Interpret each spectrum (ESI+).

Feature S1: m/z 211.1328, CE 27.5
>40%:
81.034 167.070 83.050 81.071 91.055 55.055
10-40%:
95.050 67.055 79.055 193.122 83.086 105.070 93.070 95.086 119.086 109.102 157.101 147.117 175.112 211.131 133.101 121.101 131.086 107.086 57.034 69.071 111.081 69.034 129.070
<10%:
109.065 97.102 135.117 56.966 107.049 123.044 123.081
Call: The ion is C12H19O3+. Confidence 1.00.
Fragment ions: 55.055 C4H7+; 57.034 C3H5O+; 67.055 C5H7+; 69.034 C4H5O+; 69.071 C5H9+; 79.055 C6H7+; 81.034 C5H5O+; 81.071 C6H9+; 83.050 C5H7O+; 83.086 C6H11+; 91.055 C7H7+; 93.070 C7H9+; 95.050 C6H7O+; 95.086 C7H11+; 97.102 C7H13+; 105.070 C8H9+; 107.049 C7H7O+; 107.086 C8H11+; 109.065 C7H9O+; 109.102 C8H13+; 111.081 C7H11O+; 119.086 C9H11+ loss of C3H8O3; 121.101 C9H13+ loss of C3H6O3; 123.044 C7H7O2+ loss of C5H12O; 123.081 C8H11O+ loss of C4H8O2; 129.070 C10H9+ loss of C2H10O3; 131.086 C10H11+ loss of C2H8O3; 133.101 C10H13+ loss of C2H6O3; 135.117 C10H15+ loss of C2H4O3; 147.117 C11H15+ loss of CH2O2 + H2O; 157.101 C12H13+ loss of 3 H2O; 167.070 C9H11O3+ loss of C3H8; 175.112 C12H15O+ loss of 2 H2O; 193.122 C12H17O2+ loss of H2O; 211.131 C12H19O3+ (precursor)
Chance of each structure for C12H18O3 [M+H]+: 2-furan-octanoic acid, O=C(O)CCCCCCCc1ccco1 0.47; not listed 0.53

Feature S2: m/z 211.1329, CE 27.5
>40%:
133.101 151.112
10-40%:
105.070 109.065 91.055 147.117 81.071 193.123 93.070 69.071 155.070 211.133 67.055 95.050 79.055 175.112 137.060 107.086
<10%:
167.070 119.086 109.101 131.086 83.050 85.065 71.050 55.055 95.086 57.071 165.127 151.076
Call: Putatively Jasmonic acid (C12H18O3, [M+H]+): CCC=CCC1C(=O)CCC1CC(=O)O Stereochemistry is not determined.
Fragment ions: 55.055 C4H7+; 57.071 C4H9+; 67.055 C5H7+; 69.071 C5H9+; 71.050 C4H7O+; 79.055 C6H7+; 81.071 C6H9+; 83.050 C5H7O+; 85.065 C5H9O+; 91.055 C7H7+; 93.070 C7H9+; 95.050 C6H7O+; 95.086 C7H11+; 105.070 C8H9+; 107.086 C8H11+; 109.065 C7H9O+; 109.101 C8H13+; 119.086 C9H11+ loss of C3H8O3; 131.086 C10H11+ loss of C2H8O3; 133.101 C10H13+ loss of C2H6O3; 137.060 C8H9O2+ loss of C4H10O; 147.117 C11H15+ loss of CH2O2 + H2O; 151.076 C9H11O2+ loss of C3H8O; 151.112 C10H15O+ loss of C2H4O2; 155.070 C8H11O3+ loss of C4H8; 165.127 C11H17O+ loss of CH2O2; 175.112 C12H15O+ loss of 2 H2O; 193.123 C12H17O2+ loss of H2O; 211.133 C12H19O3+ (precursor)

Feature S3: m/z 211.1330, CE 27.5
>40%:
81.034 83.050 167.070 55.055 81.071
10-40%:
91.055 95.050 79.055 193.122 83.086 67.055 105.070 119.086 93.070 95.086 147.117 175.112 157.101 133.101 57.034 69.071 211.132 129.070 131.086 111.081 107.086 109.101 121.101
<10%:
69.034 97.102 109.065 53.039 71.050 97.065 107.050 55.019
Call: The ion is C12H19O3+. Confidence 1.00.
Fragment ions: 53.039 C4H5+; 55.019 C3H3O+; 55.055 C4H7+; 57.034 C3H5O+; 67.055 C5H7+; 69.034 C4H5O+; 69.071 C5H9+; 71.050 C4H7O+; 79.055 C6H7+; 81.034 C5H5O+; 81.071 C6H9+; 83.050 C5H7O+; 83.086 C6H11+; 91.055 C7H7+; 93.070 C7H9+; 95.050 C6H7O+; 95.086 C7H11+; 97.065 C6H9O+; 97.102 C7H13+; 105.070 C8H9+; 107.050 C7H7O+; 107.086 C8H11+; 109.065 C7H9O+; 109.101 C8H13+; 111.081 C7H11O+; 119.086 C9H11+ loss of C3H8O3; 121.101 C9H13+ loss of C3H6O3; 129.070 C10H9+ loss of C2H10O3; 131.086 C10H11+ loss of C2H8O3; 133.101 C10H13+ loss of C2H6O3; 147.117 C11H15+ loss of CH2O2 + H2O; 157.101 C12H13+ loss of 3 H2O; 167.070 C9H11O3+ loss of C3H8; 175.112 C12H15O+ loss of 2 H2O; 193.122 C12H17O2+ loss of H2O; 211.132 C12H19O3+ (precursor)
Chance of each structure for C12H18O3 [M+H]+: 2-furan-octanoic acid, O=C(O)CCCCCCCc1ccco1 0.47; not listed 0.53

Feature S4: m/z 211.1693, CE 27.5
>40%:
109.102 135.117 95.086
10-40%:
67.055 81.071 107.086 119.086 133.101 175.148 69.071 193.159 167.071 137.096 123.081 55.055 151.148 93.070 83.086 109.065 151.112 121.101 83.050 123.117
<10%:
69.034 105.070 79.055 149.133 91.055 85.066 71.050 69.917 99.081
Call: The ion is C13H23O2+. Confidence 1.00.
Fragment ions: 55.055 C4H7+; 67.055 C5H7+; 69.034 C4H5O+; 69.071 C5H9+; 71.050 C4H7O+; 79.055 C6H7+; 81.071 C6H9+; 83.050 C5H7O+; 83.086 C6H11+; 85.066 C5H9O+; 91.055 C7H7+; 93.070 C7H9+; 95.086 C7H11+; 99.081 C6H11O+; 105.070 C8H9+; 107.086 C8H11+; 109.065 C7H9O+; 109.102 C8H13+; 121.101 C9H13+ loss of C4H10O2; 123.081 C8H11O+ loss of C5H12O; 123.117 C9H15+ loss of C4H8O2; 133.101 C10H13+ loss of C3H10O2; 135.117 C10H15+ loss of C3H8O2; 137.096 C9H13O+ loss of C4H10O; 149.133 C11H17+ loss of C2H6O2; 151.112 C10H15O+ loss of C3H8O; 151.148 C11H19+ loss of C2H4O2; 175.148 C13H19+ loss of 2 H2O; 193.159 C13H21O+ loss of H2O

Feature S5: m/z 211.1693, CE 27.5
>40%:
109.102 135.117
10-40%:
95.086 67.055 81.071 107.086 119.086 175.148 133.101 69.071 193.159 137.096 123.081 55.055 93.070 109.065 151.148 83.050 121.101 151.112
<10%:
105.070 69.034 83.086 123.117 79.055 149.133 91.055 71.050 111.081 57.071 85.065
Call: The ion is C13H23O2+. Confidence 1.00.
Fragment ions: 55.055 C4H7+; 57.071 C4H9+; 67.055 C5H7+; 69.034 C4H5O+; 69.071 C5H9+; 71.050 C4H7O+; 79.055 C6H7+; 81.071 C6H9+; 83.050 C5H7O+; 83.086 C6H11+; 85.065 C5H9O+; 91.055 C7H7+; 93.070 C7H9+; 95.086 C7H11+; 105.070 C8H9+; 107.086 C8H11+; 109.065 C7H9O+; 109.102 C8H13+; 111.081 C7H11O+; 121.101 C9H13+ loss of C4H10O2; 123.081 C8H11O+ loss of C5H12O; 123.117 C9H15+ loss of C4H8O2; 133.101 C10H13+ loss of C3H10O2; 135.117 C10H15+ loss of C3H8O2; 137.096 C9H13O+ loss of C4H10O; 149.133 C11H17+ loss of C2H6O2; 151.112 C10H15O+ loss of C3H8O; 151.148 C11H19+ loss of C2H4O2; 175.148 C13H19+ loss of 2 H2O; 193.159 C13H21O+ loss of H2O

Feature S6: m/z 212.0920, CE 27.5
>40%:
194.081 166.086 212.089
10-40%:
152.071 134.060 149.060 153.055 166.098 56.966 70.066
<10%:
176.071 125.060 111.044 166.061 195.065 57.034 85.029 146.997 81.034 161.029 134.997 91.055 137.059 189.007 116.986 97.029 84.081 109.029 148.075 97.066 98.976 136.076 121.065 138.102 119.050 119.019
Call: C10H14NO4+; most likely C10H13NO4 as [M+H]+. No structure assigned. Confidence 0.85.
Fragment ions: 57.034 C3H5O+; 70.066 C4H8N+; 81.034 C5H5O+; 84.081 C5H10N+; 85.029 C4H5O2+; 91.055 C7H7+; 97.029 C5H5O2+; 97.066 C6H9O+; 109.029 C6H5O2+; 111.044 C6H7O2+; 119.050 C8H7O+ loss of C2H7NO3; 121.065 C8H9O+ loss of C2H5NO3; 125.060 C7H9O2+ loss of C3H5NO2; 134.060 C8H8NO+ loss of C2H6O3; 136.076 C8H10NO+ loss of C2H4O3; 137.059 C8H9O2+ loss of C2H5NO2; 148.075 C9H10NO+ loss of CH2O2 + H2O; 149.060 C9H9O2+ loss of CH5NO2; 152.071 C8H10NO2+ loss of C2H4O2; 153.055 C8H9O3+ loss of C2H5NO; 166.086 C9H12NO2+ loss of CH2O2; 176.071 C10H10NO2+ loss of 2 H2O; 194.081 C10H12NO3+ loss of H2O; 195.065 C10H11O4+ loss of NH3

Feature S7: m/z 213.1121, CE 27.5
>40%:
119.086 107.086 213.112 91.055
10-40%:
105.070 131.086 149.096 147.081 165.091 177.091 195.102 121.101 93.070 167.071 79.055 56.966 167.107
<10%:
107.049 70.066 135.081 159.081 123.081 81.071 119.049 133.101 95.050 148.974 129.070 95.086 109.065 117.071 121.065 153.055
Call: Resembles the [M+H]+ spectrum of 12-hydroxyjasmonic acid (O=C(O)CC1CCC(=O)C1CC=CCCO, m/z 227.1278); the precursor differs by -CH2. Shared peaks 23, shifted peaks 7. Formula C11H16O4, [M+H]+. The formula is firmer than the structure.
Fragment ions: 79.055 C6H7+; 81.071 C6H9+; 91.055 C7H7+; 93.070 C7H9+; 95.050 C6H7O+; 105.070 C8H9+; 107.049 C7H7O+; 107.086 C8H11+; 109.065 C7H9O+; 117.071 C9H9+ loss of C2H8O4; 119.086 C9H11+ loss of C2H6O4; 121.065 C8H9O+ loss of C3H8O3; 121.101 C9H13+ loss of C2H4O4; 123.081 C8H11O+ loss of C3H6O3; 129.070 C10H9+ loss of CH8O4; 131.086 C10H11+ loss of CH6O4; 135.081 C9H11O+ loss of C2H6O3; 147.081 C10H11O+ loss of CH6O3; 149.096 C10H13O+ loss of CH2O2 + H2O; 153.055 C8H9O3+ loss of C3H8O; 159.081 C11H11O+ loss of 3 H2O; 165.091 C10H13O2+ loss of CH4O2; 167.071 C9H11O3+ loss of C2H6O; 167.107 C10H15O2+ loss of CH2O2; 177.091 C11H13O2+ loss of 2 H2O; 195.102 C11H15O3+ loss of H2O; 213.112 C11H17O4+ (precursor)

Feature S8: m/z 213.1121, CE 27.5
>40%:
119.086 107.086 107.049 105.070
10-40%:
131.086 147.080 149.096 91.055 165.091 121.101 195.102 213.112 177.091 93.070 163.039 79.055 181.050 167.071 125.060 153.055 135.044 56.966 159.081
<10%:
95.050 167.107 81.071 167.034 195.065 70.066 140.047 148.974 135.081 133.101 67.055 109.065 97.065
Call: C11H17O4+; most likely C11H16O4 as [M+H]+. No structure assigned. Confidence 0.88.
Fragment ions: 67.055 C5H7+; 79.055 C6H7+; 81.071 C6H9+; 91.055 C7H7+; 93.070 C7H9+; 95.050 C6H7O+; 97.065 C6H9O+; 105.070 C8H9+; 107.049 C7H7O+; 107.086 C8H11+; 109.065 C7H9O+; 119.086 C9H11+ loss of C2H6O4; 121.101 C9H13+ loss of C2H4O4; 125.060 C7H9O2+ loss of C4H8O2; 131.086 C10H11+ loss of CH6O4; 133.101 C10H13+ loss of CH4O4; 135.044 C8H7O2+ loss of C3H10O2; 135.081 C9H11O+ loss of C2H6O3; 147.080 C10H11O+ loss of CH6O3; 149.096 C10H13O+ loss of CH2O2 + H2O; 153.055 C8H9O3+ loss of C3H8O; 159.081 C11H11O+ loss of 3 H2O; 165.091 C10H13O2+ loss of CH4O2; 167.071 C9H11O3+ loss of C2H6O; 167.107 C10H15O2+ loss of CH2O2; 177.091 C11H13O2+ loss of 2 H2O; 195.102 C11H15O3+ loss of H2O; 213.112 C11H17O4+ (precursor)

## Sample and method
Organism listed for the study: Wisteria sinensis
MS platform: Q Exactive
Study: Reference metabolome of Wisteria sinensis, several tissues, redundant spectra removed
